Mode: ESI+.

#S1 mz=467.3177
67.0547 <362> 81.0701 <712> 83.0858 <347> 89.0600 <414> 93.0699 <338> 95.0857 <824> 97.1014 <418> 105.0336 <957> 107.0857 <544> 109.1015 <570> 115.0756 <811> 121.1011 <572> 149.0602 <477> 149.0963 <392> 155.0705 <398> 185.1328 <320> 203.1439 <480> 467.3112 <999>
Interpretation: Unknown. Observed at 6.0 min.

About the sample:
Source: Homo sapiens
MS platform: Q Exactive
Run details: material: feces; swab type: S3; extract: 90% ethanol; method: C18 RP-UHPLC Q Exactive positive
Project: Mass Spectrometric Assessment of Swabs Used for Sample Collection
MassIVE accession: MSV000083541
